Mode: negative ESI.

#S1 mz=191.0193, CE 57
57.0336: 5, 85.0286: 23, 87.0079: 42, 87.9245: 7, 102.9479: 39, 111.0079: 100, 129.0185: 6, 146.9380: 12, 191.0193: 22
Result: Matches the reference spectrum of Citric acid. Formula C6H8O7, ion [M-H]-, structure O=C(O)CC(O)(CC(=O)O)C(=O)O. Compound class: Organic acids and derivatives > Carboxylic acids and derivatives. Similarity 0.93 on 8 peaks. tR 3.4 min.
Peaks:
- 57.0336 = C3H5O-
- 85.0286 = C4H5O2-
- 87.0079 = C3H3O3-
- 111.0079 = C5H3O3- (loss of CH4O4)
- 129.0185 = C5H5O4- (loss of CH2O3)
- 191.0193 = C6H7O7- (precursor)

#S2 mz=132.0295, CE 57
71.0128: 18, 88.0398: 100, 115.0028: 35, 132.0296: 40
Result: Ion formula C4H6NO4-; adduct and structure open. Class: Carboxylic acids and derivatives. May be an in-source fragment. tR 3.0 min.
Peaks:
- 71.0128 = C3H3O2- (loss of CH3NO2)
- 88.0398 = C3H6NO2- (loss of CO2)
- 115.0028 = C4H3O4- (loss of NH3)
- 132.0296 = C4H6NO4- (precursor)

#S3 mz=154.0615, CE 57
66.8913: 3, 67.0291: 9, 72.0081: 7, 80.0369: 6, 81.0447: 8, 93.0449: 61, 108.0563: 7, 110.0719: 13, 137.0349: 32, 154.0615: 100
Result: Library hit: histidine; C6H9N3O2; [M-H]-; NC(Cc1cnc[nH]1)C(=O)O. Compound class: Organic acids and derivatives / Carboxylic acids and derivatives. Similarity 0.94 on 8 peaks. tR 3.0 min.
Peaks:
- 67.0291 = C3H3N2- (loss of C3H5NO2)
- 72.0081 = C2H2NO2- (loss of C4H6N2)
- 81.0447 = C4H5N2- (piece *Cc1cnc[nH]1)
- 93.0449 = C5H5N2- (loss of CH3NO2)
- 108.0563 = C5H6N3- (loss of CH2O2)
- 110.0719 = C5H8N3- (loss of CO2)
- 137.0349 = C6H5N2O2- (loss of NH3)
- 154.0615 = C6H8N3O2- (precursor)

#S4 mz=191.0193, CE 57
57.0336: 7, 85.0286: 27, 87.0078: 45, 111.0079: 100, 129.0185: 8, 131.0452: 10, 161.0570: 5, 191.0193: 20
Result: Neutral formula C6H8O7 ([M-H]-); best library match Citric acid, SMILES O=C(O)CC(O)(CC(=O)O)C(=O)O. Isomers are not excluded. Belongs to Carboxylic acids and derivatives. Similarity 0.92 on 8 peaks. tR 3.0 min.
Peaks:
- 57.0336 = C3H5O-
- 85.0286 = C4H5O2-
- 87.0078 = C3H3O3-
- 111.0079 = C5H3O3- (loss of CH4O4)
- 129.0185 = C5H5O4- (loss of CH2O3)
- 191.0193 = C6H7O7- (precursor)

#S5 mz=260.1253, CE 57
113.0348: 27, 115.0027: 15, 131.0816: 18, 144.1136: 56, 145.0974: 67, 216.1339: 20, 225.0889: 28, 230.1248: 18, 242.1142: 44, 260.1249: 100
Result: Ion C10H18N3O5-, likely [M-H]- of C10H19N3O5; structure open. Class: Carboxylic acids and derivatives. tR 3.0 min.
Structure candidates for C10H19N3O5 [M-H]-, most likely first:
- Alpha-Aspartyl-lysine, NCCCCC(NC(=O)C(N)CC(=O)O)C(=O)O, p=0.30
- H-Lys-Asp-OH, NCCCCC(N)C(=O)NC(CC(=O)O)C(=O)O, p=0.06
- NC(CCCCNC(=O)C(N)CC(=O)O)C(=O)O, p=0.05
- something else, p=0.59
Peaks:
- 113.0348 = C4H5N2O2-
- 115.0027 = C4H3O4-
- 131.0816 = C5H11N2O2-
- 144.1136 = C6H14N3O-
- 145.0974 = C6H13N2O2-
- 216.1339 = C9H18N3O3- (loss of CO2)
- 242.1142 = C10H16N3O4- (loss of H2O)
- 260.1249 = C10H18N3O5- (precursor)

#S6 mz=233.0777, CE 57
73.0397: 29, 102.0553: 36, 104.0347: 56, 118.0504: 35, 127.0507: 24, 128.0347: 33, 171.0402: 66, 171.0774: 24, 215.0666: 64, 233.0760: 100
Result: Ion C8H13N2O6-, likely [M-H]- of C8H14N2O6; structure open. Class: Carboxylic acids and derivatives. tR 3.0 min.
Structure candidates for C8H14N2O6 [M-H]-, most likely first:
- aspartylthreonine, CC(O)C(NC(=O)C(N)CC(=O)O)C(=O)O, p=0.35
- H-glu-ser-oh, NC(CCC(=O)O)C(=O)NC(CO)C(=O)O, p=0.04
- beta-aspartyl-threonine, CC(O)C(NC(=O)CC(N)C(=O)O)C(=O)O, p=0.03
- something else, p=0.58
Peaks:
- 73.0397 = C2H5N2O-
- 102.0553 = C4H8NO2-
- 104.0347 = C3H6NO3-
- 118.0504 = C4H8NO3-
- 127.0507 = C5H7N2O2-
- 128.0347 = C5H6NO3-
- 171.0402 = C6H7N2O4- (loss of C2H6O2)
- 171.0774 = C7H11N2O3- (loss of CH2O3)
- 215.0666 = C8H11N2O5- (loss of H2O)
- 233.0760 = C8H13N2O6- (precursor)

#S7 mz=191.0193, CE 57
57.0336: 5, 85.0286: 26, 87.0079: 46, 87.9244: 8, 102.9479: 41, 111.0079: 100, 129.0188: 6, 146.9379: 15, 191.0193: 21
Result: [M-H]- of Citric acid (C6H8O7); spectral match. O=C(O)CC(O)(CC(=O)O)C(=O)O. Compound class: Organic acids and derivatives / Carboxylic acids and derivatives. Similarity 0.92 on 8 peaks. tR 3.5 min.
Peaks:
- 57.0336 = C3H5O-
- 85.0286 = C4H5O2-
- 87.0079 = C3H3O3-
- 111.0079 = C5H3O3- (loss of CH4O4)
- 129.0188 = C5H5O4- (loss of CH2O3)
- 191.0193 = C6H7O7- (precursor)

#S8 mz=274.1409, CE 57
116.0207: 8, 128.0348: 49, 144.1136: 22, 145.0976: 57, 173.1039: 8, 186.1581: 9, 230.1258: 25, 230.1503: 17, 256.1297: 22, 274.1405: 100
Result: Ion C11H20N3O5-, likely [M-H]- of C11H21N3O5; structure open. Class: Carboxylic acids and derivatives. tR 3.0 min.
Structure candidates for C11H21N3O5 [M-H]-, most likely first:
- lysylglutamic acid, NCCCCC(N)C(=O)NC(CCC(=O)O)C(=O)O, p=0.48
- H-Glu-Lys-OH, NCCCCC(NC(=O)C(N)CCC(=O)O)C(=O)O, p=0.06
- something else, p=0.46
Peaks:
- 128.0348 = C5H6NO3-
- 144.1136 = C6H14N3O-
- 145.0976 = C6H13N2O2-
- 186.1581 = C9H20N3O- (loss of C2O4)
- 230.1503 = C10H20N3O3- (loss of CO2)
- 256.1297 = C11H18N3O4- (loss of H2O)
- 274.1405 = C11H20N3O5- (precursor)

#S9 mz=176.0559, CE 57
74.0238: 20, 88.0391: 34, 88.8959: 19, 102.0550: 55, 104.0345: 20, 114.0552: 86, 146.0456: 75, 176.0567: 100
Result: Ion C6H10NO5-, likely [M-H]- of C6H11NO5; structure open. tR 3.0 min.
Structure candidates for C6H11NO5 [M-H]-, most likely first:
- 3-hydroxy-2-[[(2S)-2-hydroxypropanoyl]amino]propanoic acid, CC(O)C(=O)NC(CO)C(=O)O (in silico), p=0.15
- CC(NC(CO)C(=O)O)C(=O)O (in silico), p=0.04
- 2-(carboxymethylamino)-3-hydroxybutanoic acid, CC(O)C(NCC(=O)O)C(=O)O, p=0.04
- something else, p=0.77
Peaks:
- 74.0238 = C2H4NO2-
- 88.0391 = C3H6NO2- (loss of C3H4O3)
- 102.0550 = C4H8NO2- (loss of C2H2O3)
- 104.0345 = C3H6NO3- (loss of C3H4O2)
- 114.0552 = C5H8NO2- (loss of CH2O3)
- 146.0456 = C5H8NO4- (loss of CH2O)
- 176.0567 = C6H10NO5- (precursor)

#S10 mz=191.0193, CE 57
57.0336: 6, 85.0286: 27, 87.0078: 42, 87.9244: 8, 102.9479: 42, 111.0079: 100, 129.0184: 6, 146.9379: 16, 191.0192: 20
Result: [M-H]- of Citric acid (C6H8O7); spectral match. O=C(O)CC(O)(CC(=O)O)C(=O)O A positional isomer or stereoisomer could give the same spectrum. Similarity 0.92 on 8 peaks. tR 3.5 min.
Peaks:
- 57.0336 = C3H5O-
- 85.0286 = C4H5O2-
- 87.0078 = C3H3O3-
- 111.0079 = C5H3O3- (loss of CH4O4)
- 129.0184 = C5H5O4- (loss of CH2O3)
- 191.0192 = C6H7O7- (precursor)

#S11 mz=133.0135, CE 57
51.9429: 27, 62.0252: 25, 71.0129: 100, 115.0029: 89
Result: Ion formula C4H5O5-; adduct and structure open. tR 3.1 min.
Peaks:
- 71.0129 = C3H3O2- (loss of CH2O3)
- 115.0029 = C4H3O4- (loss of H2O)

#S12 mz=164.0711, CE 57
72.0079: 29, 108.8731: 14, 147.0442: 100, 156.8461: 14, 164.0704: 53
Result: Ion C9H10NO2-, likely [M-H]- of C9H11NO2; structure open. tR 3.2 min.
Structure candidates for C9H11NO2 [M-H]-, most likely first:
- Phenylalanine, NC(Cc1ccccc1)C(=O)O, p=0.36
- something else, p=0.64
Peaks:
- 72.0079 = C2H2NO2- (loss of C7H8)
- 147.0442 = C9H7O2- (loss of NH3)
- 164.0704 = C9H10NO2- (precursor)

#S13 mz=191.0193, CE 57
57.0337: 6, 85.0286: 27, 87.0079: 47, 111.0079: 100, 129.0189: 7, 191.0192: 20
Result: C6H8O7, seen as [M-H]-. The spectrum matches Citric acid, O=C(O)CC(O)(CC(=O)O)C(=O)O (MSI level 2). A positional isomer or stereoisomer could give the same spectrum. (Carboxylic acids and derivatives). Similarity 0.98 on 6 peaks. tR 3.0 min.
Peaks:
- 57.0337 = C3H5O-
- 85.0286 = C4H5O2-
- 87.0079 = C3H3O3-
- 111.0079 = C5H3O3- (loss of CH4O4)
- 129.0189 = C5H5O4- (loss of CH2O3)
- 191.0192 = C6H7O7- (precursor)

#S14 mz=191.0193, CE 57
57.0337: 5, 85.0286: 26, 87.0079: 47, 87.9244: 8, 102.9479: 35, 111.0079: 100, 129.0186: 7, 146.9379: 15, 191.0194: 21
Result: Neutral formula C6H8O7 ([M-H]-); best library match Citric acid, SMILES O=C(O)CC(O)(CC(=O)O)C(=O)O. No standard was run, so an isomer is possible. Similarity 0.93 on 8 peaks. tR 3.6 min.
Peaks:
- 57.0337 = C3H5O-
- 85.0286 = C4H5O2-
- 87.0079 = C3H3O3-
- 111.0079 = C5H3O3- (loss of CH4O4)
- 129.0186 = C5H5O4- (loss of CH2O3)
- 191.0194 = C6H7O7- (precursor)

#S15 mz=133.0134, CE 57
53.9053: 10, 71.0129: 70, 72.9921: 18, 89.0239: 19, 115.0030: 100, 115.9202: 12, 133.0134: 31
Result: Ion formula C4H5O5-; adduct and structure open. tR 3.0 min.
Peaks:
- 71.0129 = C3H3O2- (loss of CH2O3)
- 72.9921 = C2HO3- (loss of C2H4O2)
- 89.0239 = C3H5O3- (loss of CO2)
- 115.0030 = C4H3O4- (loss of H2O)
- 133.0134 = C4H5O5- (precursor)

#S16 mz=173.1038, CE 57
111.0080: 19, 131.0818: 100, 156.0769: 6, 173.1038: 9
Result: Ion formula C6H13N4O2-; adduct and structure open. tR 3.0 min.
Peaks:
- 131.0818 = C5H11N2O2- (loss of CH2N2)
- 156.0769 = C6H10N3O2- (loss of NH3)
- 173.1038 = C6H13N4O2- (precursor)

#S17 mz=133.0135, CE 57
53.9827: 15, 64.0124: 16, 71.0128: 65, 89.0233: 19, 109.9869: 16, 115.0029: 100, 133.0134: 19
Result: Ion formula C4H5O5-; adduct and structure open. tR 3.1 min.
Peaks:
- 71.0128 = C3H3O2- (loss of CH2O3)
- 89.0233 = C3H5O3- (loss of CO2)
- 115.0029 = C4H3O4- (loss of H2O)
- 133.0134 = C4H5O5- (precursor)

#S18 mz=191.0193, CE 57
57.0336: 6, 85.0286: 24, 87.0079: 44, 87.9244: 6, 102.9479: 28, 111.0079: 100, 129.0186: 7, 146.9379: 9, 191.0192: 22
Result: Citric acid, C6H8O7, [M-H]-, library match (level 2). SMILES O=C(O)CC(O)(CC(=O)O)C(=O)O. (Carboxylic acids and derivatives). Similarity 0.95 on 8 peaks. tR 3.3 min.
Peaks:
- 57.0336 = C3H5O-
- 85.0286 = C4H5O2-
- 87.0079 = C3H3O3-
- 111.0079 = C5H3O3- (loss of CH4O4)
- 129.0186 = C5H5O4- (loss of CH2O3)
- 191.0192 = C6H7O7- (precursor)

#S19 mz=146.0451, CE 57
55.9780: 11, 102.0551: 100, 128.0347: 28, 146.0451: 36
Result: Ion formula C5H8NO4-; adduct and structure open. May be an in-source fragment. tR 3.0 min.
Peaks:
- 102.0551 = C4H8NO2- (loss of CO2)
- 128.0347 = C5H6NO3- (loss of H2O)
- 146.0451 = C5H8NO4- (precursor)

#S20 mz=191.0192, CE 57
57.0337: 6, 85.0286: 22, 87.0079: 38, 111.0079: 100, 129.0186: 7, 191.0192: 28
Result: [M-H]-, C6H8O7, O=C(O)CC(O)(CC(=O)O)C(=O)O, Citric acid [level 2]. (Organic acids and derivatives / Carboxylic acids and derivatives). tR 2.9 min.
Peaks:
- 57.0337 = C3H5O-
- 85.0286 = C4H5O2-
- 87.0079 = C3H3O3-
- 111.0079 = C5H3O3- (loss of CH4O4)
- 129.0186 = C5H5O4- (loss of CH2O3)
- 191.0192 = C6H7O7- (precursor)

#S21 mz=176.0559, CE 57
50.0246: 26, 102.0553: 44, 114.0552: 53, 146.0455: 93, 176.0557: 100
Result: Ion formula C6H10NO5-; adduct and structure open. Class: Carboxylic acids and derivatives. tR 3.1 min.
Peaks:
- 102.0553 = C4H8NO2- (loss of C2H2O3)
- 114.0552 = C5H8NO2- (loss of CH2O3)
- 146.0455 = C5H8NO4- (loss of CH2O)
- 176.0557 = C6H10NO5- (precursor)

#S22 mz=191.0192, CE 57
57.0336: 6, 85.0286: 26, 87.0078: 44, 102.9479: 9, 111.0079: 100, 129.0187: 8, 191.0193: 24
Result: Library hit: Citric acid; C6H8O7; [M-H]-; O=C(O)CC(O)(CC(=O)O)C(=O)O. No standard was run, so an isomer is possible. tR 3.2 min.
Peaks:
- 57.0336 = C3H5O-
- 85.0286 = C4H5O2-
- 87.0078 = C3H3O3-
- 111.0079 = C5H3O3- (loss of CH4O4)
- 129.0187 = C5H5O4- (loss of CH2O3)
- 191.0193 = C6H7O7- (precursor)

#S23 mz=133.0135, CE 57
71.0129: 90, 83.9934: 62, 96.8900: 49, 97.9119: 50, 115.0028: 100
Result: Ion formula C4H5O5-; adduct and structure open. tR 3.3 min.
Peaks:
- 71.0129 = C3H3O2- (loss of CH2O3)
- 115.0028 = C4H3O4- (loss of H2O)

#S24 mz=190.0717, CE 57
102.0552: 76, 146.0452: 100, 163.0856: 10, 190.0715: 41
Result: Ion formula C7H12NO5-; adduct and structure open. Class: Carboxylic acids and derivatives. tR 3.1 min.
Peaks:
- 102.0552 = C4H8NO2- (loss of C3H4O3)
- 146.0452 = C5H8NO4- (loss of C2H4O)
- 190.0715 = C7H12NO5- (precursor)

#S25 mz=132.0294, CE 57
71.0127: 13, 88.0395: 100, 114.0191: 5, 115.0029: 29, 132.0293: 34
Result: Ion formula C4H6NO4-; adduct and structure open. Class: Carboxylic acids and derivatives. May be an in-source fragment. tR 3.0 min.
Peaks:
- 71.0127 = C3H3O2- (loss of CH3NO2)
- 88.0395 = C3H6NO2- (loss of CO2)
- 114.0191 = C4H4NO3- (loss of H2O)
- 115.0029 = C4H3O4- (loss of NH3)
- 132.0293 = C4H6NO4- (precursor)

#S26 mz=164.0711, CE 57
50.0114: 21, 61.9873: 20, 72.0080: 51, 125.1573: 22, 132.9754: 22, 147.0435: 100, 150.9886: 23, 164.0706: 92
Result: Ion formula C9H10NO2-; adduct and structure open. tR 3.5 min.
Peaks:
- 72.0080 = C2H2NO2- (loss of C7H8)
- 147.0435 = C9H7O2- (loss of NH3)
- 164.0706 = C9H10NO2- (precursor)

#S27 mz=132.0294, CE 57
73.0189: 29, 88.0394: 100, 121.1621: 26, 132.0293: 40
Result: Ion C4H6NO4-, likely [M-H]- of C4H7NO4; structure open. tR 3.1 min.
Structure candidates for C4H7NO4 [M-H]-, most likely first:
- Aspartic acid, NC(CC(=O)O)C(=O)O, p=0.36
- Iminodiacetic acid, O=C(O)CNCC(=O)O, p=0.07
- something else, p=0.57
Peaks:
- 88.0394 = C3H6NO2- (loss of CO2)
- 132.0293 = C4H6NO4- (precursor)

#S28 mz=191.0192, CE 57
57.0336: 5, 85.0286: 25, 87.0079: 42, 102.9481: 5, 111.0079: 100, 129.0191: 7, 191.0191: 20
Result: Neutral formula C6H8O7 ([M-H]-); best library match Citric acid, SMILES O=C(O)CC(O)(CC(=O)O)C(=O)O. tR 3.1 min.
Peaks:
- 57.0336 = C3H5O-
- 85.0286 = C4H5O2-
- 87.0079 = C3H3O3-
- 111.0079 = C5H3O3- (loss of CH4O4)
- 129.0191 = C5H5O4- (loss of CH2O3)
- 191.0191 = C6H7O7- (precursor)

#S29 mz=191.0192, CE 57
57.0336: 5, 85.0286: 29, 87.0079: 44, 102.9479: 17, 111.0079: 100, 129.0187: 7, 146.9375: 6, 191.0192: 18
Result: Level 2: Citric acid | C6H8O7 | [M-H]- | C(=O)(O)C(O)(CC(=O)O)CC(=O)O. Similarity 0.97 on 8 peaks. tR 3.3 min.
Peaks:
- 57.0336 = C3H5O-
- 85.0286 = C4H5O2-
- 87.0079 = C3H3O3-
- 111.0079 = C5H3O3- (loss of CH4O4)
- 129.0187 = C5H5O4- (loss of CH2O3)
- 191.0192 = C6H7O7- (precursor)

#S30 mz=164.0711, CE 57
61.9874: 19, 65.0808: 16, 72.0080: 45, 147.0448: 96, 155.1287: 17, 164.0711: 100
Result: Ion formula C9H10NO2-; adduct and structure open. tR 3.5 min.
Peaks:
- 72.0080 = C2H2NO2- (loss of C7H8)
- 147.0448 = C9H7O2- (loss of NH3)
- 164.0711 = C9H10NO2- (precursor)

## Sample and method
Mass spectrometer: Thermo Q Exactive HF hybrid Orbitrap
Preparation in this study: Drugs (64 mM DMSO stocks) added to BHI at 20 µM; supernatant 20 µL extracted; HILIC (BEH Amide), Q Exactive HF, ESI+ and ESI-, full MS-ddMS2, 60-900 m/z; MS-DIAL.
Treatment: Repaglinide
Medium: Brain Heart Infusion
Run type: medium control
Material: bacterial growth medium
Dose: 20 µM
Data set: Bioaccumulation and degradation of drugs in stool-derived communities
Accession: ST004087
